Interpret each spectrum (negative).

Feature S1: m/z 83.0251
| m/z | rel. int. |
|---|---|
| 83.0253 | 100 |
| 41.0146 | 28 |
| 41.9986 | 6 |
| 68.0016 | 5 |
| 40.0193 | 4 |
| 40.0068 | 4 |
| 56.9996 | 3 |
Peaks explained: 41.9986 CNO-, 40.0193 C2H2N-. Likely formula C3H4N2O ([M-H]-, ion C3H3N2O-). (p = 0.98). It comes off at 998 s. Energy setting: 77.
Structure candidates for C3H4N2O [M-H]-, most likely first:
- N-cyanoacetamide, CC(=O)NC#N: 31%
- none of these: 69%

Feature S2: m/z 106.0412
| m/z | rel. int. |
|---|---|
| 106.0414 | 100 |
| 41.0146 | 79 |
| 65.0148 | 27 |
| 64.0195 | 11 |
Main product ions: 65.0148 C3HN2-, 64.0195 C4H2N-. Likely formula C5H5N3 ([M-H]-, ion C5H4N3-). (p = 0.90). It comes off at 999 s. Energy setting: 77.
Structure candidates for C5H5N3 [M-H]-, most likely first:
- 5-ethynyl-1H-imidazol-2-amine, C#Cc1cnc(N)[nH]1: 10%
- CC(CC#N)=NC#N (in silico): 4%
- none of these: 86%

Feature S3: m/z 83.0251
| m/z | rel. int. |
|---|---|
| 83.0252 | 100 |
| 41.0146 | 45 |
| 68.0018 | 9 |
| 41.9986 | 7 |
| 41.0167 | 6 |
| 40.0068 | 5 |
Likely formula C3H4N2O ([M-H]-, ion C3H3N2O-). (p = 0.97). It comes off at 995 s. Energy setting: 77.
Structure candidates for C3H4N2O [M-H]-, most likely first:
- N-cyanoacetamide, CC(=O)NC#N: 43%
- none of these: 57%

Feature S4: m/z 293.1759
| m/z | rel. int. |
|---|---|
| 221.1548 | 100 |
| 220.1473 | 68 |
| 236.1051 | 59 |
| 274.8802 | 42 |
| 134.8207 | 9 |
The ion is C17H25O4-. (p = 1.00). It comes off at 981 s. Energy setting: 77.
Structure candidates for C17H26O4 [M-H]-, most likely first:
- Embelin, CCCCCCCC=CCCc1c(O)c(O)cc(O)c1O: 14%
- none of these: 86%

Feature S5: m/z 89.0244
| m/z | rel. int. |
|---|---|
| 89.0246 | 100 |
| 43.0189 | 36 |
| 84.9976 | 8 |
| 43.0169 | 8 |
The ion is C3H5O3-. (p = 1.00). It comes off at 988 s. Energy setting: 77.

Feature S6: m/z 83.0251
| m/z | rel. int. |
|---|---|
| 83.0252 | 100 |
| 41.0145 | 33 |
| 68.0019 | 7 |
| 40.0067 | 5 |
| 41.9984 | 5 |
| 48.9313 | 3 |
Likely formula C3H4N2O ([M-H]-, ion C3H3N2O-). (p = 0.98). It comes off at 980 s. Energy setting: 77.
Structure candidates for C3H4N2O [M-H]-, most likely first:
- N-cyanoacetamide, CC(=O)NC#N: 43%
- none of these: 57%

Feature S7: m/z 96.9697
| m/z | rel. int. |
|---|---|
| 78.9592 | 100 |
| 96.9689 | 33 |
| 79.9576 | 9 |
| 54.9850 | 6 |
The ion is H2O4P-. May be an in-source fragment. (p = 0.97). It comes off at 975 s. Energy setting: 77.

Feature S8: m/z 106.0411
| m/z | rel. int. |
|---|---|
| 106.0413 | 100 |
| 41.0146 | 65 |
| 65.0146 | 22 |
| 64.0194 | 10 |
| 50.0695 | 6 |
Peaks explained: 65.0146 C3HN2-, 64.0194 C4H2N-. Likely formula C5H5N3 ([M-H]-, ion C5H4N3-). (p = 0.90). It comes off at 995 s. Energy setting: 77.
Structure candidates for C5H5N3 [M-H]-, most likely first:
- 5-ethynyl-1H-imidazol-2-amine, C#Cc1cnc(N)[nH]1: 10%
- CC(CC#N)=NC#N (in silico): 4%
- none of these: 86%

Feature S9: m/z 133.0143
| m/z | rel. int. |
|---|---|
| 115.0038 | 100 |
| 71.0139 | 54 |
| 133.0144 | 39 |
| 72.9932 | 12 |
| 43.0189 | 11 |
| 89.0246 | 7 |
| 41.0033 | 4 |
Neutral losses: H2O (water) to 115.0038. Level 2: Malic acid | C4H6O5 | [M-H]- | O=C(O)CC(O)C(=O)O. It comes off at 993 s. Energy setting: 77.

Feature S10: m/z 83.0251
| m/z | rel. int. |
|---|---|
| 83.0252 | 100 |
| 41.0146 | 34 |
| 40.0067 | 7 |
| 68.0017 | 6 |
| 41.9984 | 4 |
Likely formula C3H4N2O ([M-H]-, ion C3H3N2O-). (p = 0.99). It comes off at 984 s. Energy setting: 77.
Structure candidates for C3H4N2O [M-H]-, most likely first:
- N-cyanoacetamide, CC(=O)NC#N: 43%
- none of these: 57%

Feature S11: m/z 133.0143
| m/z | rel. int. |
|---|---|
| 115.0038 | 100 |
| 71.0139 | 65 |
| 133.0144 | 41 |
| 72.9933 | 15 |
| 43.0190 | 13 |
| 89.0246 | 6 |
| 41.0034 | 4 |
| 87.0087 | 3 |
Losses: H2O (water) to 115.0038, C2H4O2 (acetic acid) to 72.9933. Neutral formula C4H6O5 ([M-H]-); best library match Malic acid, SMILES O=C(O)CC(O)C(=O)O. (Hydroxy acids and derivatives). It comes off at 990 s. Energy setting: 77.

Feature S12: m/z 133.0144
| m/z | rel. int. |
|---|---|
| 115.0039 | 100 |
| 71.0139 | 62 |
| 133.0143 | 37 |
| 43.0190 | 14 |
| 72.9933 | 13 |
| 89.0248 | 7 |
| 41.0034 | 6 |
Assigned ions: 115.0039 C4H3O4-, 89.0248 C3H5O3-, 72.9933 C2HO3-, 71.0139 C3H3O2-, 43.0190 C2H3O-, 41.0034 C2HO-. Neutral formula C4H6O5 ([M-H]-); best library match Malic acid, SMILES O=C(O)CC(O)C(=O)O. It comes off at 975 s. Energy setting: 77.

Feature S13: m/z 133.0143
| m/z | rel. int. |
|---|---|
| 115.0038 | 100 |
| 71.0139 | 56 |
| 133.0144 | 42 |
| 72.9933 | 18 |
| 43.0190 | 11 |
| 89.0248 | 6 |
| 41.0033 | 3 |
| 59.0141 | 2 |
Assigned ions: 115.0038 C4H3O4-, 72.9933 C2HO3-, 71.0139 C3H3O2-, 43.0190 C2H3O-. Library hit: Malic acid; C4H6O5; [M-H]-; O=C(O)CC(O)C(=O)O. It comes off at 987 s. Energy setting: 77.

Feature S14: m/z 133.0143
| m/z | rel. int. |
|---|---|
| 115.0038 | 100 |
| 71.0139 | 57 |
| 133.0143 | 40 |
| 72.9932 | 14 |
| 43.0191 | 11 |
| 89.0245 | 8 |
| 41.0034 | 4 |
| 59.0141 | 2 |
Assigned ions: 115.0038 C4H3O4-, 72.9932 C2HO3-, 71.0139 C3H3O2-, 43.0191 C2H3O-. Putatively Malic acid (C4H6O5, [M-H]-): O=C(O)CC(O)C(=O)O. (Organic acids and derivatives > Hydroxy acids and derivatives). It comes off at 981 s. Energy setting: 77.

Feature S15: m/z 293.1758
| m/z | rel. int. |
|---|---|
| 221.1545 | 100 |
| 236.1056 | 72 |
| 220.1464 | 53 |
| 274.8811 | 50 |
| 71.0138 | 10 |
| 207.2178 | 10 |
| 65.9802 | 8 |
Main product ions: 221.1545 C14H21O2-, 71.0138 C3H3O2-. [M-H]-, C17H26O4, CCCCCC(O)CC(=O)CCc1ccc(O)c(OC)c1, 6-Gingerol [level 2]. It comes off at 985 s. Energy setting: 77.

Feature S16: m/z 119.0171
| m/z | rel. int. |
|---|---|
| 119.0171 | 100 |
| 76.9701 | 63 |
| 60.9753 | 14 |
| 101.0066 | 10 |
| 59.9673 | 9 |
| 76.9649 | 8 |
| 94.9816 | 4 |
Main product ions: 101.0066 C4H5OS-, 76.9701 CHO2S-, 60.9753 CHOS-. Tentative composition C4H7O2S-. (p = 0.51). It comes off at 989 s. Energy setting: 77.

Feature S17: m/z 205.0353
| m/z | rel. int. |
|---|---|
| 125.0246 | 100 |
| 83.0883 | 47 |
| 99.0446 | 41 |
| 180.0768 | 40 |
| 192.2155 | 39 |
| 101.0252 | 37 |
Fragments: 125.0246 C6H5O3-, 99.0446 C5H7O2-. Likely formula C7H10O7 ([M-H]-, ion C7H9O7-). Likely class: Carboxylic acids and derivatives. (p = 0.94). It comes off at 984 s. Energy setting: 77.
Structure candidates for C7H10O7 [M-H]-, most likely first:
- 3-(carboxymethyl)-3-hydroxypentanedioic acid, O=C(O)CC(O)(CC(=O)O)CC(=O)O: 29%
- Homocitric acid, O=C(O)CCC(O)(CC(=O)O)C(=O)O: 26%
- none of these: 45%

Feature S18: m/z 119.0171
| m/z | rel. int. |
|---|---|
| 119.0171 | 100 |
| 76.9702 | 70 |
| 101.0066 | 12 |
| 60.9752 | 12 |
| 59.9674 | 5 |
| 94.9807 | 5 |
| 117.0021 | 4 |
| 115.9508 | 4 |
Peaks explained: 101.0066 C4H5OS-, 76.9702 CHO2S-. Tentative composition C4H7O2S-. (p = 0.51). It comes off at 974 s. Energy setting: 77.

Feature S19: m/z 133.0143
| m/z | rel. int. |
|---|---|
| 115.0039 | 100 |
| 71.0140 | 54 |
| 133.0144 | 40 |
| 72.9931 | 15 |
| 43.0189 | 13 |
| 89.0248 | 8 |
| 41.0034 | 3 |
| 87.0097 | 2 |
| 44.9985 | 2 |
Peaks explained: 115.0039 C4H3O4-, 72.9931 C2HO3-, 71.0140 C3H3O2-, 43.0189 C2H3O-. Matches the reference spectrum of Malic acid. Formula C4H6O5, ion [M-H]-, structure C(=O)(O)C(O)CC(=O)O. It comes off at 997 s. Energy setting: 77.

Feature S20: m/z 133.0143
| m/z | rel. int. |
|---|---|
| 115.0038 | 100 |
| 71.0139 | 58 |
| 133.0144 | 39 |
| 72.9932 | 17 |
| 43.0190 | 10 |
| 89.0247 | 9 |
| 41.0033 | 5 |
[M-H]- of Malic acid (C4H6O5); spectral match. O=C(O)CC(O)C(=O)O. Compound class: Organic acids and derivatives > Hydroxy acids and derivatives. It comes off at 984 s. Energy setting: 77.

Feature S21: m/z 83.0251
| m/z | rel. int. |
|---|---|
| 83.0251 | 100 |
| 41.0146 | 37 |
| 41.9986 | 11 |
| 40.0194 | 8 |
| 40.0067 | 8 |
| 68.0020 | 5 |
Peaks explained: 41.9986 CNO-, 40.0194 C2H2N-. The ion is C3H3N2O-. (p = 1.00). It comes off at 992 s. Energy setting: 77.

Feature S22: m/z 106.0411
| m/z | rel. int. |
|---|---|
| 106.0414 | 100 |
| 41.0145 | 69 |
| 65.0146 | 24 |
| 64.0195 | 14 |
Fragment formulas: 65.0146 C3HN2-, 64.0195 C4H2N-. The ion is C5H4N3-. (p = 1.00). It comes off at 978 s. Energy setting: 77.

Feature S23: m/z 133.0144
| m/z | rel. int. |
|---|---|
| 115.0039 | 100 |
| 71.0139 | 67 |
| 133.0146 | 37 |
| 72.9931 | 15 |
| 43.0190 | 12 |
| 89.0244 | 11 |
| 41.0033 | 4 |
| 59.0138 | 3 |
Neutral losses: H2O (water) to 115.0039, C2H4O2 (acetic acid) to 72.9931. [M-H]-, C4H6O5, O=C(O)CC(O)C(=O)O, Malic acid [level 2]. Belongs to Organic acids and derivatives / Hydroxy acids and derivatives. It comes off at 1000 s. Energy setting: 77.

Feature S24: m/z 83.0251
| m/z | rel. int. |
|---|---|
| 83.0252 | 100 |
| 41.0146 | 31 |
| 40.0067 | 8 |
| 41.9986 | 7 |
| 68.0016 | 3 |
Likely formula C3H4N2O ([M-H]-, ion C3H3N2O-). (p = 0.98). It comes off at 988 s. Energy setting: 77.
Structure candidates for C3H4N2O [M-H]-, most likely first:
- N-cyanoacetamide, CC(=O)NC#N: 43%
- none of these: 57%

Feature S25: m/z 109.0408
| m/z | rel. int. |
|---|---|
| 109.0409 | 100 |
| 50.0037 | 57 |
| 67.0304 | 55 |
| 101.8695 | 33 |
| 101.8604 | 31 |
Likely formula C5H6N2O ([M-H]-, ion C5H5N2O-). (p = 0.98). It comes off at 980 s. Energy setting: 77.
Structure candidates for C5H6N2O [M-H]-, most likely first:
- 1-Acetylimidazole, CC(=O)n1ccnc1: 36%
- N-[(Z)-2-cyanoethenyl]acetamide, CC(=O)NC=CC#N: 7%
- 1-(1H-imidazol-2-yl)ethenol, C=C(O)c1ncc[nH]1: 4%
- none of these: 53%

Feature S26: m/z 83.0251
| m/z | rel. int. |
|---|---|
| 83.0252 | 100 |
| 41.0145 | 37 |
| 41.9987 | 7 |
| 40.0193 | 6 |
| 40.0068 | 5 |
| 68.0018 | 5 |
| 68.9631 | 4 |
Fragments: 41.9987 CNO-, 40.0193 C2H2N-. Likely formula C3H4N2O ([M-H]-, ion C3H3N2O-). (p = 0.98). It comes off at 976 s. Energy setting: 77.
Structure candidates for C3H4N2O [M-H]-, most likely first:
- N-cyanoacetamide, CC(=O)NC#N: 31%
- none of these: 69%

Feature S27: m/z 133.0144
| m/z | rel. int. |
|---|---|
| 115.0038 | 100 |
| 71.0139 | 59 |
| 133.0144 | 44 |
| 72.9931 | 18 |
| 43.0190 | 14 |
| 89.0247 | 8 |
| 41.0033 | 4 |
Neutral losses: H2O (water) to 115.0038. C4H6O5, seen as [M-H]-. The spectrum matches Malic acid, O=C(O)CC(O)C(=O)O (MSI level 2). It comes off at 978 s. Energy setting: 77.

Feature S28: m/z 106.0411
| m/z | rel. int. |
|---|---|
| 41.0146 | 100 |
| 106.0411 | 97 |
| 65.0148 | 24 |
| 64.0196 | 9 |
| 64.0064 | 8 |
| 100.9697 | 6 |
Peaks explained: 65.0148 C3HN2-, 64.0196 C4H2N-. Likely formula C5H5N3 ([M-H]-, ion C5H4N3-). (p = 0.90). It comes off at 982 s. Energy setting: 77.
Structure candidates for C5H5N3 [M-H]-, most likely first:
- 5-ethynyl-1H-imidazol-2-amine, C#Cc1cnc(N)[nH]1: 10%
- CC(CC#N)=NC#N (in silico): 4%
- none of these: 86%

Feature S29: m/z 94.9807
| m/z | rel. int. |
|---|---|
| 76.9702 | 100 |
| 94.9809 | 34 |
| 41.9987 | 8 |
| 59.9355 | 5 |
The ion is CH3O3S-. (p = 0.91). It comes off at 995 s. Energy setting: 77.
Structure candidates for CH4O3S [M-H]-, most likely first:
- C=S(=O)(O)O: 8%
- Methanesulfonic acid, CS(=O)(=O)O: 6%
- hydroxymethanesulfinic acid, O=S(O)CO: 3%
- none of these: 83%

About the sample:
Organism: Escherichia coli
Acquired on: Thermo Orbitrap Exploris 240
Preparation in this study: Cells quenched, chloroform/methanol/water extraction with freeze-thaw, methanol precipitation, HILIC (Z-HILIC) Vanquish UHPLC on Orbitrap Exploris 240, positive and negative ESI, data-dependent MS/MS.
Strain: clinical isolate
Material: bacterial cell pellet
Treatment: untreated growth control
Time: 4 h
Study: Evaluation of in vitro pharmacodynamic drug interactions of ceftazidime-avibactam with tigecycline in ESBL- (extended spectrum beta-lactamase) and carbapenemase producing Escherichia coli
